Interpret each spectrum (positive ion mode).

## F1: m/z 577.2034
125.0236 ... 274 C6H5O3+ | 151.0390 ... 999 C8H7O3+ | 159.0917 ... 382 C10H11N2+ | 203.0817 ... 242 C11H11N2O2+ | 247.1073 ... 301 C13H15N2O3+ | 265.0974 ... 310 C16H13N2O2+ | 309.0868 ... 239 C17H13N2O4+ | 327.0973 ... 389 C17H15N2O5+ | 353.1497 ... 216 C20H21N2O4+ | 379.1276 ... 270 C21H19N2O5+ | 397.1388 ... 570 C21H21N2O6+ | 415.1481 ... 245 C18H25NO10+• | 559.1927 ... 307 C27H31N2O11+ loss of H2O | 577.2017 ... 480 C27H33N2O12+ (precursor)
What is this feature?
Likely formula C27H32N2O12 ([M+H]+, ion C27H33N2O12+). Class: Prenol lipids. Elutes at 193 s.

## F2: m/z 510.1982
85.0292 ... 35 | 137.0595 ... 36 C8H9O2+ | 164.0705 ... 196 C9H10NO2+ | 243.0653 ... 33 | 260.0913 ... 328 C14H14NO4+ | 278.1034 ... 135 C14H16NO5+ | 286.1432 ... 57 C17H20NO3+ | 304.1540 ... 348 C17H22NO4+ | 312.1237 ... 72 C18H18NO4+ | 330.1335 ... 668 C18H20NO5+ | 348.1451 ... 888 C18H22NO6+ | 466.2049 ... 44 | 492.1905 ... 34 | 510.1968 ... 999 C24H32NO11+ (precursor)
What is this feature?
Likely formula C24H31NO11 ([M+H]+, ion C24H32NO11+). Class: Prenol lipids. Elutes at 193 s.
Candidates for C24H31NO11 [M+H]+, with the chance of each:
  C=CC1C(OC2OC(CO)C(O)C(O)C2O)OC=C(C(=O)O)C1CC1NCCc2cc(O)c(O)cc21 (in silico) 21%
  C=CC1C(OC2OC(CO)C(O)C(O)C2O)OC=C(C(=O)O)C1C=CC1=CC(C(=O)O)=CN(CC)C1 4%
  none of these 75%

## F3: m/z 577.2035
85.0290 ... 226 C4H5O2+ | 125.0234 ... 274 C6H5O3+ | 151.0390 ... 999 C8H7O3+ | 159.0918 ... 402 C10H11N2+ | 203.0812 ... 214 C11H11N2O2+ | 247.1073 ... 274 C13H15N2O3+ | 265.0972 ... 252 C16H13N2O2+ | 309.0869 ... 274 C17H13N2O4+ | 327.0974 ... 345 C17H15N2O5+ | 379.1291 ... 279 C21H19N2O5+ | 397.1390 ... 499 C21H21N2O6+ | 415.1494 ... 282 C21H23N2O7+ | 559.1921 ... 242 C27H31N2O11+ loss of H2O | 577.2037 ... 478 C27H33N2O12+ (precursor)
Which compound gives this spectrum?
Likely formula C27H32N2O12 ([M+H]+, ion C27H33N2O12+). Class: Prenol lipids. Elutes at 193 s.

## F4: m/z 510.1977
85.0288 ... 34 | 151.0392 ... 30 | 164.0706 ... 183 C9H10NO2+ | 180.1019 ... 31 | 216.1013 ... 31 | 260.0915 ... 338 C14H14NO4+ | 278.1022 ... 184 C14H16NO5+ | 286.1435 ... 96 C17H20NO3+ | 304.1543 ... 282 C17H22NO4+ | 312.1233 ... 67 C18H18NO4+ | 330.1334 ... 609 C18H20NO5+ | 348.1442 ... 925 C18H22NO6+ | 510.1969 ... 999 C24H32NO11+ (precursor)
Identity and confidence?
Composition C24H32NO11+; not identified further. Class: Prenol lipids. Elutes at 194 s.

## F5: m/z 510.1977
85.0289 ... 38 C4H5O2+ | 151.0394 ... 29 | 164.0704 ... 181 C9H10NO2+ | 180.1017 ... 29 | 258.0758 ... 28 | 260.0916 ... 315 C14H14NO4+ | 278.1021 ... 150 C14H16NO5+ | 286.1431 ... 105 C17H20NO3+ | 304.1542 ... 270 C17H22NO4+ | 312.1222 ... 56 C18H18NO4+ | 330.1334 ... 564 C18H20NO5+ | 348.1441 ... 844 C18H22NO6+ | 492.1851 ... 28 | 510.1967 ... 999 C24H32NO11+ (precursor)
What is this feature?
Composition C24H32NO11+; not identified further. Class: Prenol lipids. Elutes at 194 s.

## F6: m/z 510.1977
89.0907 ... 59 | 146.9736 ... 83 | 164.0706 ... 291 C9H10NO2+ | 215.8745 ... 74 | 215.9433 ... 62 | 260.0918 ... 301 C14H14NO4+ | 278.1025 ... 209 C14H16NO5+ | 291.7886 ... 68 | 304.1537 ... 361 C17H22NO4+ | 312.1240 ... 110 C18H18NO4+ | 330.1333 ... 732 C18H20NO5+ | 348.1437 ... 874 C18H22NO6+ | 510.1959 ... 999 C24H32NO11+ (precursor)
Identity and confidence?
Likely formula C24H31NO11 ([M+H]+, ion C24H32NO11+). Class: Prenol lipids. Elutes at 195 s.
Candidates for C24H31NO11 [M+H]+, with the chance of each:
  C=CC1C(OC2OC(CO)C(O)C(O)C2O)OC=C(C(=O)O)C1CC1NCCc2cc(O)c(O)cc21 (in silico) 21%
  C=CC1C(OC2OC(CO)C(O)C(O)C2O)OC=C(C(=O)O)C1C=CC1=CC(C(=O)O)=CN(CC)C1 4%
  none of these 75%

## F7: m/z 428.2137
69.0705 ... 132 C5H9+ | 82.8689 ... 54 | 85.0289 ... 677 C4H5O2+ | 97.0288 ... 137 C5H5O2+ | 111.0806 ... 85 C7H11O+ | 127.0391 ... 224 C6H7O3+ | 145.0496 ... 999 C6H9O4+ | 163.0600 ... 513 C6H11O5+ | 195.1029 ... 72 | 203.8591 ... 49 | 213.1119 ... 133 C11H17O4+ | 312.8381 ... 55 | 336.6883 ... 63 | 425.9713 ... 72
What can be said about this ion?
Likely formula C17H30O11 ([M+NH4]+, ion C17H34NO11+). Class: Fatty Acyls. Elutes at 196 s.
Candidates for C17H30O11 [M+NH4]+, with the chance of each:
  CC(C)=CCOC1OC(COC2OC(CO)C(O)C(O)C2O)C(O)C(O)C1O 27%
  Lentztrehalose B, CC(C)=CCOC1C(CO)OC(OC2OC(CO)C(O)C(O)C2O)C(O)C1O 3%
  none of these 70%

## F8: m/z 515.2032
144.0809 ... 543 C10H10N+ | 156.0808 ... 84 C11H10N+ | 192.0658 ... 102 C10H10NO3+ | 210.0763 ... 229 C10H12NO4+ | 265.1326 ... 44 C17H17N2O+ | 292.0966 ... 67 C18H14NO3+ | 309.1590 ... 54 C19H21N2O2+ | 310.1066 ... 64 C18H16NO4+ | 335.1386 ... 294 C20H19N2O3+ | 336.1222 ... 76 C20H18NO4+ | 353.1497 ... 323 C20H21N2O4+ | 372.1284 ... 40 C16H22NO9+ | 472.1606 ... 63 C24H26NO9+ loss of C2H5N | 515.2017 ... 999 C26H31N2O9+ (precursor)
Best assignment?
Likely formula C26H30N2O9 ([M+H]+, ion C26H31N2O9+). Class: Indoles and derivatives. Elutes at 196 s.

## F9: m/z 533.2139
144.0808 ... 225 C10H10N+ | 160.0753 ... 117 C10H10NO+ | 210.0762 ... 68 C10H12NO4+ | 265.1340 ... 81 C17H17N2O+ | 283.1077 ... 79 C16H15N2O3+ | 335.1391 ... 136 C20H19N2O3+ | 336.1240 ... 53 C20H18NO4+ | 353.1492 ... 302 C20H21N2O4+ | 354.1339 ... 364 C20H20NO5+ | 371.1559 ... 185 C17H25NO8+• | 371.2004 ... 89 | 515.2023 ... 999 C26H31N2O9+ loss of H2O | 516.1887 ... 185 C26H30NO10+ loss of NH3 | 533.2098 ... 350 C26H33N2O10+ (precursor)
Best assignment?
Likely formula C26H32N2O10 ([M+H]+, ion C26H33N2O10+). Elutes at 196 s.
Candidates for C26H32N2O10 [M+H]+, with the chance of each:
  C=CC1C(OC2OC(CO)C(O)C(O)C2O)OC=C(C(=O)O)C1CC1NCC(O)c2c1[nH]c1ccccc21 (in silico) 6%
  C=CC1C(OC2OC(CO)C(O)C(O)C2O)OC=C2C(=O)N(CCC3(O)CNc4ccccc43)C(=O)CC21 4%
  none of these 90%

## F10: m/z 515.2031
132.0806 ... 18 | 144.0808 ... 590 C10H10N+ | 156.0808 ... 85 C11H10N+ | 158.0967 ... 21 | 174.0550 ... 61 C10H8NO2+ | 192.0655 ... 117 C10H10NO3+ | 210.0762 ... 248 C10H12NO4+ | 265.1329 ... 35 C17H17N2O+ | 309.1596 ... 51 C19H21N2O2+ | 317.1290 ... 31 C20H17N2O2+ | 335.1389 ... 274 C20H19N2O3+ | 353.1496 ... 290 C20H21N2O4+ | 372.1284 ... 32 C16H22NO9+ | 515.2026 ... 999 C26H31N2O9+ (precursor)
Annotation?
Likely formula C26H30N2O9 ([M+H]+, ion C26H31N2O9+). Elutes at 198 s.

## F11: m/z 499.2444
308.1657 ... 62 C20H22NO2+ | 320.1644 ... 999 C21H22NO2+ | 337.1908 ... 284 C21H25N2O2+ | 499.2443 ... 491 C27H35N2O7+ (precursor)
Best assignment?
Likely formula C27H34N2O7 ([M+H]+, ion C27H35N2O7+). Elutes at 198 s.

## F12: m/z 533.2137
144.0807 ... 207 C10H10N+ | 156.0813 ... 31 | 192.0655 ... 49 C10H10NO3+ | 210.0765 ... 84 C10H12NO4+ | 335.1380 ... 84 C20H19N2O3+ | 336.1227 ... 38 | 353.1480 ... 123 | 354.1337 ... 215 C20H20NO5+ | 371.1593 ... 30 | 371.1988 ... 35 | 372.1265 ... 46 | 515.2023 ... 999 C26H31N2O9+ loss of H2O | 516.1852 ... 139 C26H30NO10+ loss of NH3
What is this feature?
Likely formula C26H32N2O10 ([M+H]+, ion C26H33N2O10+). Elutes at 198 s.
Candidates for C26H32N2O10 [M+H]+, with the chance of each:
  C=CC1C(OC2OC(CO)C(O)C(O)C2O)OC=C(C(=O)O)C1CC1NCC(O)c2c1[nH]c1ccccc21 (in silico) 6%
  C=CC1C(OC2OC(CO)C(O)C(O)C2O)OC=C2C(=O)N(CCC3(O)CNc4ccccc43)C(=O)CC21 4%
  none of these 90%

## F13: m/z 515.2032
98.8636 ... 35 | 144.0808 ... 586 C10H10N+ | 156.0816 ... 109 C11H10N+ | 174.0567 ... 46 | 192.0661 ... 150 C10H10NO3+ | 210.0764 ... 314 C10H12NO4+ | 309.1603 ... 66 C19H21N2O2+ | 335.1374 ... 280 C17H21NO6+• | 353.1498 ... 275 C20H21N2O4+ | 358.8018 ... 41 | 375.3199 ... 38 | 499.8008 ... 52 | 500.6551 ... 39 | 515.2017 ... 999 C26H31N2O9+ (precursor)
What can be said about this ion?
Likely formula C26H30N2O9 ([M+H]+, ion C26H31N2O9+). Class: Indoles and derivatives. Elutes at 199 s.

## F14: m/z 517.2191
93.8880 ... 30 | 140.8322 ... 35 | 160.0756 ... 328 C10H10NO+ | 196.0969 ... 65 C10H14NO3+ | 208.0965 ... 169 C11H14NO3+ | 225.8430 ... 36 | 322.1288 ... 177 C16H20NO6+ | 335.9204 ... 44 | 337.1528 ... 48 | 355.1656 ... 747 C20H23N2O4+ | 403.0092 ... 36 | 407.6699 ... 45 | 471.1161 ... 93 | 517.2186 ... 999 C26H33N2O9+ (precursor)
Annotation?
Likely formula C26H32N2O9 ([M+H]+, ion C26H33N2O9+). Elutes at 203 s.
Candidates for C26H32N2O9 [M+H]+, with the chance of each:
  CC1OC=C(C(=O)OC2OC(CO)C(O)C(O)C2O)C2CC3N(CCC34C(=O)Nc3ccccc34)CC12 8%
  CC1OC=C(C(=O)O)C2CC3c4[nH]c5cccc(OC6OC(CO)C(O)C(O)C6O)c5c4CCN3CC12 (in silico) 6%
  none of these 86%

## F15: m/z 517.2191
160.0756 ... 176 C10H10NO+ | 196.0971 ... 31 | 208.0969 ... 58 C11H14NO3+ | 355.1650 ... 999 C20H23N2O4+ | 517.2177 ... 107 C26H33N2O9+ (precursor)
Annotation?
Likely formula C26H32N2O9 ([M+H]+, ion C26H33N2O9+). Elutes at 206 s.
Candidates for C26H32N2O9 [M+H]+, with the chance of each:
  CC1OC=C(C(=O)OC2OC(CO)C(O)C(O)C2O)C2CC3N(CCC34C(=O)Nc3ccccc34)CC12 8%
  CC1OC=C(C(=O)O)C2CC3c4[nH]c5cccc(OC6OC(CO)C(O)C(O)C6O)c5c4CCN3CC12 (in silico) 6%
  none of these 86%

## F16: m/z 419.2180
51.0779 ... 12 | 77.0977 ... 14 | 85.1020 ... 14 C6H13+ | 128.1292 ... 14 | 134.0955 ... 14 | 150.0919 ... 70 C9H12NO+ | 257.1275 ... 37 C15H17N2O2+ | 315.1339 ... 22 C17H19N2O4+ | 318.9832 ... 16 | 359.1951 ... 201 C20H27N2O4+ loss of C2H4O2 | 369.1817 ... 59 C21H25N2O4+ loss of CH6O2 | 387.1915 ... 203 C21H27N2O5+ loss of CH4O | 401.2110 ... 21 | 419.2186 ... 999 C22H31N2O6+ (precursor)
Which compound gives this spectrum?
Likely formula C22H30N2O6 ([M+H]+, ion C22H31N2O6+). Elutes at 206 s.

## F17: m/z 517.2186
160.0760 ... 161 C10H10NO+ | 163.0385 ... 46 C9H7O3+ | 196.0967 ... 44 C10H14NO3+ | 202.9158 ... 34 | 208.0965 ... 48 C11H14NO3+ | 355.1649 ... 999 C20H23N2O4+ | 397.3988 ... 36 | 473.5503 ... 32 | 517.2194 ... 164 C26H33N2O9+ (precursor)
Identity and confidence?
Likely formula C26H32N2O9 ([M+H]+, ion C26H33N2O9+). Elutes at 207 s.
Candidates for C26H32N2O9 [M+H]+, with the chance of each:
  CC1OC=C(C(=O)OC2OC(CO)C(O)C(O)C2O)C2CC3N(CCC34C(=O)Nc3ccccc34)CC12 8%
  CC1OC=C(C(=O)O)C2CC3c4[nH]c5cccc(OC6OC(CO)C(O)C(O)C6O)c5c4CCN3CC12 (in silico) 6%
  none of these 86%

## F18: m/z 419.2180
57.0712 ... 13 | 104.9929 ... 20 | 150.0916 ... 85 C9H12NO+ | 151.0396 ... 24 C8H7O3+ | 177.1036 ... 22 | 257.0923 ... 16 C14H13N2O3+ | 257.1282 ... 33 C15H17N2O2+ | 299.1758 ... 25 C18H23N2O2+ | 307.2162 ... 18 C21H27N2+ | 359.1969 ... 165 C20H27N2O4+ loss of C2H4O2 | 369.1807 ... 38 C21H25N2O4+ loss of CH6O2 | 374.3437 ... 17 | 387.1914 ... 160 C21H27N2O5+ loss of CH4O | 419.2186 ... 999 C22H31N2O6+ (precursor)
What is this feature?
Likely formula C22H30N2O6 ([M+H]+, ion C22H31N2O6+). Elutes at 207 s.

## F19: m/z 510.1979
53.9363 ... 31 | 93.8579 ... 34 | 164.0706 ... 175 C9H10NO2+ | 260.0916 ... 335 C14H14NO4+ | 265.7897 ... 34 | 278.1035 ... 122 C14H16NO5+ | 286.1440 ... 144 C17H20NO3+ | 304.1543 ... 321 C17H22NO4+ | 312.1239 ... 92 C18H18NO4+ | 330.1335 ... 635 C18H20NO5+ | 348.1438 ... 702 C18H22NO6+ | 391.1673 ... 48 | 510.1967 ... 999 C24H32NO11+ (precursor)
What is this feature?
Likely formula C24H31NO11 ([M+H]+, ion C24H32NO11+). Class: Prenol lipids. Elutes at 209 s.
Candidates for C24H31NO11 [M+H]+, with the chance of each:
  C=CC1C(OC2OC(CO)C(O)C(O)C2O)OC=C(C(=O)O)C1CC1NCCc2cc(O)c(O)cc21 (in silico) 21%
  C=CC1C(OC2OC(CO)C(O)C(O)C2O)OC=C(C(=O)O)C1C=CC1=CC(C(=O)O)=CN(CC)C1 4%
  none of these 75%

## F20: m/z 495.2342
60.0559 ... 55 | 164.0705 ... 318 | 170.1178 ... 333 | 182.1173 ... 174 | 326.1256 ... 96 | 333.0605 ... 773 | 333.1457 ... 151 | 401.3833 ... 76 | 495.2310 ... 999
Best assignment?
Not annotated. Elutes at 212 s.

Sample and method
Organism: Catharanthus
Instrument: Orbitrap Fusion
Study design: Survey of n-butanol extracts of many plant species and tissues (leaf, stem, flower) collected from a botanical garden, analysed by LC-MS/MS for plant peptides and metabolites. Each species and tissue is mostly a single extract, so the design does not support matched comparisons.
Sample: material: leaf; setting: botanical garden, adult live plants
Dataset: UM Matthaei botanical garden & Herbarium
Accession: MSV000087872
